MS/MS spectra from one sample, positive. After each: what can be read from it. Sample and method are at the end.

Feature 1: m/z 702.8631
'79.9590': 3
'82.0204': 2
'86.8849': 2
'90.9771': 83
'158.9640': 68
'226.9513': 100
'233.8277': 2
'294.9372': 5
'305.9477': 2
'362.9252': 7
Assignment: Unknown. Elutes at 8.1 min.

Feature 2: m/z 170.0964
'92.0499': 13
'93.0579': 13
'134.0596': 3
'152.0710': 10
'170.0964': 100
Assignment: Composition C12H12N+; not identified further. Class: Benzene and substituted derivatives. Estimated probability 1.00. Elutes at 6.5 min.
Peak assignments: 170.0964 C12H12N+ precursor; 93.0579 C6H7N+•; 92.0499 C6H6N+ loss of C6H6

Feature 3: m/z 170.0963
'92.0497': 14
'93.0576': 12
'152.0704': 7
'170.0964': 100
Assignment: Composition C12H12N+; not identified further. Estimated probability 1.00. Elutes at 6.5 min.
Peak assignments: 170.0964 C12H12N+ precursor; 93.0576 C6H7N+•; 92.0497 C6H6N+ loss of C6H6

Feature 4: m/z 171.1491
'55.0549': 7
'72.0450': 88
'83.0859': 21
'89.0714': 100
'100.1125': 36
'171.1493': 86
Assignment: C9H19N2O+; most likely C9H18N2O as [M+H]+. No structure assigned. Estimated probability 0.95. Elutes at 6.9 min.
Ranked candidates for C9H18N2O [M+H]+: 3-Cyclohexyl-1,1-dimethylurea, CN(C)C(=O)NC1CCCCC1 (14%); other (86%)
Peak assignments: 171.1493 C9H19N2O+ precursor; 100.1125 C6H14N+ loss of C3H5NO; 89.0714 C3H9N2O+ loss of C6H10; 83.0859 C6H11+ loss of C3H8N2O; 72.0450 C3H6NO+ loss of C6H13N; 55.0549 C4H7+ loss of C5H12N2O

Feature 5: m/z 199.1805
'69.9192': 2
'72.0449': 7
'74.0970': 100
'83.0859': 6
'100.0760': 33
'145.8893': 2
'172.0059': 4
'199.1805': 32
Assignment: C11H23N2O+; most likely C11H22N2O as [M+H]+. No structure assigned. Class: Organic carbonic acids and derivatives. Estimated probability 0.96. Elutes at 8.2 min.
Ranked candidates for C11H22N2O [M+H]+: 3-cyclohexyl-1,1-diethylurea, CCN(CC)C(=O)NC1CCCCC1 (20%); other (80%)
Peak assignments: 199.1805 C11H23N2O+ precursor; 100.0760 C5H10NO+ loss of C6H13N; 83.0859 C6H11+ loss of C5H12N2O; 74.0970 C4H12N+ loss of C7H11NO; 72.0449 C3H6NO+ loss of C8H17N

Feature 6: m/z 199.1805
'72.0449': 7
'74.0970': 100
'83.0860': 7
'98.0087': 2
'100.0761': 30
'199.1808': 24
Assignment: C11H23N2O+; most likely C11H22N2O as [M+H]+. No structure assigned. Class: Organic carbonic acids and derivatives. Estimated probability 0.96. Elutes at 8.3 min.
Ranked candidates for C11H22N2O [M+H]+: 3-cyclohexyl-1,1-diethylurea, CCN(CC)C(=O)NC1CCCCC1 (20%); other (80%)
Peak assignments: 199.1808 C11H23N2O+ precursor; 100.0761 C5H10NO+ loss of C6H13N; 83.0860 C6H11+ loss of C5H12N2O; 74.0970 C4H12N+ loss of C7H11NO; 72.0449 C3H6NO+ loss of C8H17N

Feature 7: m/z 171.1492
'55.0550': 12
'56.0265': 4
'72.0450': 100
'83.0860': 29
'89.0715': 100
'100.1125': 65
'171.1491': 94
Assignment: C9H19N2O+; most likely C9H18N2O as [M+H]+. No structure assigned. Estimated probability 0.93. Elutes at 6.4 min.
Peak assignments: 171.1491 C9H19N2O+ precursor; 100.1125 C6H14N+ loss of C3H5NO; 89.0715 C3H9N2O+ loss of C6H10; 83.0860 C6H11+ loss of C3H8N2O; 72.0450 C3H6NO+ loss of C6H13N; 55.0550 C4H7+ loss of C5H12N2O

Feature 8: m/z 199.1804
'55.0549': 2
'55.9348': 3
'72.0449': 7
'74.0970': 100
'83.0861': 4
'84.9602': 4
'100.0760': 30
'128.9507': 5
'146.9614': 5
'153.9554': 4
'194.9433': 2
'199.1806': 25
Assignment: C11H23N2O+; most likely C11H22N2O as [M+H]+. No structure assigned. Estimated probability 0.95. Elutes at 8.5 min.
Ranked candidates for C11H22N2O [M+H]+: 3-cyclohexyl-1,1-diethylurea, CCN(CC)C(=O)NC1CCCCC1 (20%); other (80%)
Peak assignments: 199.1806 C11H23N2O+ precursor; 100.0760 C5H10NO+ loss of C6H13N; 83.0861 C6H11+ loss of C5H12N2O; 74.0970 C4H12N+ loss of C7H11NO; 72.0449 C3H6NO+ loss of C8H17N

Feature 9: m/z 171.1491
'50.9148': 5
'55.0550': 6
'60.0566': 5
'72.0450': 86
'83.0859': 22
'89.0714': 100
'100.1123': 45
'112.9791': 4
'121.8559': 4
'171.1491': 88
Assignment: C9H19N2O+; most likely C9H18N2O as [M+H]+. No structure assigned. Estimated probability 0.92. Elutes at 6.6 min.
Peak assignments: 171.1491 C9H19N2O+ precursor; 100.1123 C6H14N+ loss of C3H5NO; 89.0714 C3H9N2O+ loss of C6H10; 83.0859 C6H11+ loss of C3H8N2O; 72.0450 C3H6NO+ loss of C6H13N; 55.0550 C4H7+ loss of C5H12N2O

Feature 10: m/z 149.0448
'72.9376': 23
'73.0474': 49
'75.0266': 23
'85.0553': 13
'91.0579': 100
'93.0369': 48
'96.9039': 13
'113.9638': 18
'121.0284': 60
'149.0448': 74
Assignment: No confident match or formula. Elutes at 8.4 min.

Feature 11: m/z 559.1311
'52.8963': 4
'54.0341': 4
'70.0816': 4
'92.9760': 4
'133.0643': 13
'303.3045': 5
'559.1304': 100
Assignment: Unassigned. Elutes at 6.2 min.

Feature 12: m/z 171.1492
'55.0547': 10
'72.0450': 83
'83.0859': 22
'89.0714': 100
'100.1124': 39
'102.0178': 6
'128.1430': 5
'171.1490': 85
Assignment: C9H19N2O+; most likely C9H18N2O as [M+H]+. No structure assigned. Estimated probability 0.92. Elutes at 6.8 min.
Peak assignments: 171.1490 C9H19N2O+ precursor; 128.1430 C8H18N+ loss of HNCO; 100.1124 C6H14N+ loss of C3H5NO; 89.0714 C3H9N2O+ loss of C6H10; 83.0859 C6H11+ loss of C3H8N2O; 72.0450 C3H6NO+ loss of C6H13N; 55.0547 C4H7+ loss of C5H12N2O

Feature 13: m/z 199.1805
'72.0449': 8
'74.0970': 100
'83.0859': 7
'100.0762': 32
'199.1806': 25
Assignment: C11H23N2O+; most likely C11H22N2O as [M+H]+. No structure assigned. Class: Organic carbonic acids and derivatives. Estimated probability 0.96. Elutes at 6.4 min.
Ranked candidates for C11H22N2O [M+H]+: 3-cyclohexyl-1,1-diethylurea, CCN(CC)C(=O)NC1CCCCC1 (20%); other (80%)
Peak assignments: 199.1806 C11H23N2O+ precursor; 100.0762 C5H10NO+ loss of C6H13N; 83.0859 C6H11+ loss of C5H12N2O; 74.0970 C4H12N+ loss of C7H11NO; 72.0449 C3H6NO+ loss of C8H17N

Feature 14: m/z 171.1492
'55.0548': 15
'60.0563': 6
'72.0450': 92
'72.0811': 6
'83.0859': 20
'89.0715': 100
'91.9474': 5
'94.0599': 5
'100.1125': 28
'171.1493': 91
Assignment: C9H19N2O+; most likely C9H18N2O as [M+H]+. No structure assigned. Estimated probability 0.91. Elutes at 7.1 min.
Peak assignments: 171.1493 C9H19N2O+ precursor; 100.1125 C6H14N+ loss of C3H5NO; 89.0715 C3H9N2O+ loss of C6H10; 83.0859 C6H11+ loss of C3H8N2O; 72.0811 C4H10N+ loss of C5H9NO; 72.0450 C3H6NO+ loss of C6H13N; 55.0548 C4H7+ loss of C5H12N2O

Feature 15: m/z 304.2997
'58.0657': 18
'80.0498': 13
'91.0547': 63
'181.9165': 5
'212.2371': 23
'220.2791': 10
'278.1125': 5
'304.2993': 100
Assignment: [M]+ of C21H38N: Benzododecinium, CCCCCCCCCCCC[N+](C)(C)Cc1ccccc1, or an isomer much like it. Class: Benzene and substituted derivatives. Estimated probability 0.94. Elutes at 6.2 min.
Ranked candidates for C21H38N [M]+: Benzododecinium, CCCCCCCCCCCC[N+](C)(C)Cc1ccccc1 (94%); other (6%)
Peak assignments: 304.2993 C21H38N+ precursor; 212.2371 C14H30N+ loss of C7H8; 91.0547 C7H7+; 80.0498 C5H6N+; 58.0657 C3H8N+

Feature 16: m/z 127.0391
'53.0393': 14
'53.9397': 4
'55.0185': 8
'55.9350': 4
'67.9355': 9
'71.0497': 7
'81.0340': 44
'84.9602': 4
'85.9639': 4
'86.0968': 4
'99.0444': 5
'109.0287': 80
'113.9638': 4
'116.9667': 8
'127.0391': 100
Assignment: Composition C6H7O3+; not identified further. Estimated probability 1.00. Elutes at 8.7 min.
Peak assignments: 127.0391 C6H7O3+ precursor; 109.0287 C6H5O2+ loss of H2O; 99.0444 C5H7O2+ loss of CO; 81.0340 C5H5O+ loss of CH2O2; 71.0497 C4H7O+ loss of C2O2; 55.0185 C3H3O+ loss of C3H4O2; 53.0393 C4H5+ loss of C2H2O3

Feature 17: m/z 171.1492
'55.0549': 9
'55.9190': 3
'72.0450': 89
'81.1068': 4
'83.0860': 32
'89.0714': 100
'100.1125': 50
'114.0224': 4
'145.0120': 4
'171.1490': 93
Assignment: C9H19N2O+; most likely C9H18N2O as [M+H]+. No structure assigned. Estimated probability 0.92. Elutes at 6.3 min.
Peak assignments: 171.1490 C9H19N2O+ precursor; 100.1125 C6H14N+ loss of C3H5NO; 89.0714 C3H9N2O+ loss of C6H10; 83.0860 C6H11+ loss of C3H8N2O; 72.0450 C3H6NO+ loss of C6H13N; 55.0549 C4H7+ loss of C5H12N2O

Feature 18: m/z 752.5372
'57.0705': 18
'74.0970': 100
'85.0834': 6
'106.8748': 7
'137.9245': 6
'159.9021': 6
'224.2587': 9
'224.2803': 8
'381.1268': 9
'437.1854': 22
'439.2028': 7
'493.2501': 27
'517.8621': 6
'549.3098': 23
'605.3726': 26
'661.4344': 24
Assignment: Unassigned. Elutes at 7.0 min.

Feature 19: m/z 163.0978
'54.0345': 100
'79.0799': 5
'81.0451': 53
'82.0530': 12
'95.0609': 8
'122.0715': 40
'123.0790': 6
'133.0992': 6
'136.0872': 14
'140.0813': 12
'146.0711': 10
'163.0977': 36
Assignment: Composition C8H11N4+; not identified further. Estimated probability 1.00. Elutes at 7.6 min.
Peak assignments: 163.0977 C8H11N4+ precursor; 146.0711 C8H8N3+ loss of NH3; 136.0872 C7H10N3+ loss of HCN; 122.0715 C6H8N3+ loss of C2H3N; 95.0609 C5H7N2+ loss of C3H4N2; 81.0451 C4H5N2+ loss of C4H6N2; 54.0345 C3H4N+ loss of C5H7N3

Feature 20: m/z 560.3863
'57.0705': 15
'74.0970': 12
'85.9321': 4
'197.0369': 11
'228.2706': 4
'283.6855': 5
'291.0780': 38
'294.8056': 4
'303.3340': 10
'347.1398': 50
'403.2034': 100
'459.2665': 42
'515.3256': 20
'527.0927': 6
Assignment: Unknown. Elutes at 6.4 min.

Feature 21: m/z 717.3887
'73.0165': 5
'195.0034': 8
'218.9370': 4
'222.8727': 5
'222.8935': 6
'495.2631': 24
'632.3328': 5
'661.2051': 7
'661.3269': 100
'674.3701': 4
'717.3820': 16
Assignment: Not annotated. Elutes at 6.6 min.

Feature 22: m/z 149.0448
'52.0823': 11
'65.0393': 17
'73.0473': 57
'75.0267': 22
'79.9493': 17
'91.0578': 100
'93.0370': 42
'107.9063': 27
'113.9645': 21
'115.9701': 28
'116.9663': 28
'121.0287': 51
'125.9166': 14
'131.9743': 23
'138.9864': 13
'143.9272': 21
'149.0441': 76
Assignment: No confident match or formula. Elutes at 8.6 min.

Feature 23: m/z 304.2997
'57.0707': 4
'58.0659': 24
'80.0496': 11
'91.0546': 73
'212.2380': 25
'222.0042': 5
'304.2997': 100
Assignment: [M]+ of C21H38N: Benzododecinium, CCCCCCCCCCCC[N+](C)(C)Cc1ccccc1, or an isomer much like it. Class: Benzene and substituted derivatives. Estimated probability 0.96. Elutes at 6.3 min.
Ranked candidates for C21H38N [M]+: Benzododecinium, CCCCCCCCCCCC[N+](C)(C)Cc1ccccc1 (96%); other (4%)
Peak assignments: 304.2997 C21H38N+ precursor; 212.2380 C14H30N+ loss of C7H8; 91.0546 C7H7+; 80.0496 C5H6N+; 58.0659 C3H8N+; 57.0707 C4H9+

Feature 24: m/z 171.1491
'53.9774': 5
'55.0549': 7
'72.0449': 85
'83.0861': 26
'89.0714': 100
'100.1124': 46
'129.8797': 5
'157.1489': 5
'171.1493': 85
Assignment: C9H19N2O+; most likely C9H18N2O as [M+H]+. No structure assigned. Estimated probability 0.92. Elutes at 6.7 min.
Peak assignments: 171.1493 C9H19N2O+ precursor; 100.1124 C6H14N+ loss of C3H5NO; 89.0714 C3H9N2O+ loss of C6H10; 83.0861 C6H11+ loss of C3H8N2O; 72.0449 C3H6NO+ loss of C6H13N; 55.0549 C4H7+ loss of C5H12N2O

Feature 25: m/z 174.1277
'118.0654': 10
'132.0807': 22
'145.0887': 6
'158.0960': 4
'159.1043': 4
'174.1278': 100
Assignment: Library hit: 2,2,4-Trimethyl-1,2-dihydroquinoline; C12H15N; [M+H]+; CC1=CC(C)(C)Nc2ccccc21. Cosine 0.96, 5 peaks. Elutes at 7.9 min.
Peak assignments: 174.1278 C12H16N+ precursor; 159.1043 C11H13N+•; 158.0960 C11H12N+ loss of CH4; 145.0887 C10H11N+•; 132.0807 C9H10N+ loss of C3H6; 118.0654 C8H8N+ loss of C4H8

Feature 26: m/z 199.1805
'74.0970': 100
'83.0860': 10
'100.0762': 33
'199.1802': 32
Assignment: C11H23N2O+; most likely C11H22N2O as [M+H]+. No structure assigned. Class: Organic carbonic acids and derivatives. Estimated probability 0.96. Elutes at 6.8 min.
Ranked candidates for C11H22N2O [M+H]+: 3-cyclohexyl-1,1-diethylurea, CCN(CC)C(=O)NC1CCCCC1 (20%); other (80%)
Peak assignments: 199.1802 C11H23N2O+ precursor; 100.0762 C5H10NO+ loss of C6H13N; 83.0860 C6H11+ loss of C5H12N2O; 74.0970 C4H12N+ loss of C7H11NO

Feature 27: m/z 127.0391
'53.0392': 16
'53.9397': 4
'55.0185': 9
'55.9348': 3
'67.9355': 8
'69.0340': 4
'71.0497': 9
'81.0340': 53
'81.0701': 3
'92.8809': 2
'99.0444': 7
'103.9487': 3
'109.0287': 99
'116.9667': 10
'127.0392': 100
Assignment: Composition C6H7O3+; not identified further. Estimated probability 1.00. Elutes at 8.8 min.
Peak assignments: 127.0392 C6H7O3+ precursor; 109.0287 C6H5O2+ loss of H2O; 99.0444 C5H7O2+ loss of CO; 81.0340 C5H5O+ loss of CH2O2; 71.0497 C4H7O+ loss of C2O2; 55.0185 C3H3O+ loss of C3H4O2; 53.0392 C4H5+ loss of C2H2O3

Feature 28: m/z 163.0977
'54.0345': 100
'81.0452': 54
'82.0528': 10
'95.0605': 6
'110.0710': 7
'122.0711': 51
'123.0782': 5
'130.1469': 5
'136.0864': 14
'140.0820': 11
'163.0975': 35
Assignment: Composition C8H11N4+; not identified further. Estimated probability 1.00. Elutes at 8.1 min.
Peak assignments: 163.0975 C8H11N4+ precursor; 136.0864 C7H10N3+ loss of HCN; 122.0711 C6H8N3+ loss of C2H3N; 110.0710 C5H8N3+ loss of C3H3N; 95.0605 C5H7N2+ loss of C3H4N2; 81.0452 C4H5N2+ loss of C4H6N2; 54.0345 C3H4N+ loss of C5H7N3

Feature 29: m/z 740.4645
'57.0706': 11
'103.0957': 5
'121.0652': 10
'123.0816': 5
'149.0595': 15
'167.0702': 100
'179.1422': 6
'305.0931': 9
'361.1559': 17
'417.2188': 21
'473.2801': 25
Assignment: Not annotated. Elutes at 6.6 min.

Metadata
Listed for the study as a whole: Botrytis cinerea, Bacillus subtilis
Instrument: Q Exactive HF
Sample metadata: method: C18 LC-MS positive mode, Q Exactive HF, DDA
Data set: Botrytis-Bacillus - Interaction
